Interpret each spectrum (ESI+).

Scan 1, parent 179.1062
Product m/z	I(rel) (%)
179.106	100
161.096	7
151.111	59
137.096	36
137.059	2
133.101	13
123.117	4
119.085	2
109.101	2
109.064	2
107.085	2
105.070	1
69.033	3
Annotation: Fragment formulas: 161.096 C11H13O+, 151.111 C10H15O+, 137.096 C9H13O+, 133.101 C10H13+, 123.117 C9H15+, 109.064 C7H9O+. Level 3: related to the [M+H]+ ion of Safranal, CC1=C(C=O)C(C)(C)CC=C1, with +CO (+27.9949 Da). So [M+H]+ of C11H14O2. The link is tentative. Retention 6.7 min.

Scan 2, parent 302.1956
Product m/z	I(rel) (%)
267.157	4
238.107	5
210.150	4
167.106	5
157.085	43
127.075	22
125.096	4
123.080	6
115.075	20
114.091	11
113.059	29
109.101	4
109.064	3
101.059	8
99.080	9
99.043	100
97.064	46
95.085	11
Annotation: Peaks explained: 157.085 C8H13O3+, 113.059 C6H9O2+, 99.043 C5H7O2+, 97.064 C6H9O+. The ion is C15H28NO5+. Confidence 0.98. Retention 6.7 min.

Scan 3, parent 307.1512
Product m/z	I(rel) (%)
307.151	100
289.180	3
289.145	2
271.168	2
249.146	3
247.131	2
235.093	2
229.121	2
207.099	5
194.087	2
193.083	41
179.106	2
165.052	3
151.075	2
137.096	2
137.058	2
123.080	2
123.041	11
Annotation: Fragments: 207.099 C10H16NaO3+, 193.083 C9H14NaO3+, 165.052 C7H10NaO3+, 123.041 C5H8NaO2+. Ion C15H24NaO5+, likely [M+Na]+ of C15H24O5; structure open. Confidence 0.97. Retention 6.8 min.

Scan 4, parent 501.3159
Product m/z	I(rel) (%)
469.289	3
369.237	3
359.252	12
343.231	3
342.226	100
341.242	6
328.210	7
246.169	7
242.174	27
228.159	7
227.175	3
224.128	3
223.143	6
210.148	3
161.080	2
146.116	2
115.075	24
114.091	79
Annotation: Main product ions: 342.226 C18H32NO5+, 242.174 C13H24NO3+, 115.075 C6H11O2+, 114.091 C6H12NO+. Ion C25H45N2O8+, likely [M+H]+ of C25H44N2O8; structure open. Confidence 0.96. Retention 6.8 min.

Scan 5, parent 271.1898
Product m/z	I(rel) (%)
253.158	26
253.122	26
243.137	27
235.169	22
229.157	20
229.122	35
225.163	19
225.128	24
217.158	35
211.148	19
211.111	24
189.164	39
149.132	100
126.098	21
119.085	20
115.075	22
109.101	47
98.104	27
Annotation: Fragments: 189.164 C14H21+, 149.132 C11H17+, 109.101 C8H13+. Ion C15H27O4+, likely [M+H]+ of C15H26O4; structure open. Confidence 0.92. Retention 6.8 min.

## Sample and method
Source given for the study: environmental samples
Mass spectrometer: Q Exactive
Run details: setting: GOSHIP cruise, Pacific, deep water (>500 m); material: deep seawater dissolved organic matter
Data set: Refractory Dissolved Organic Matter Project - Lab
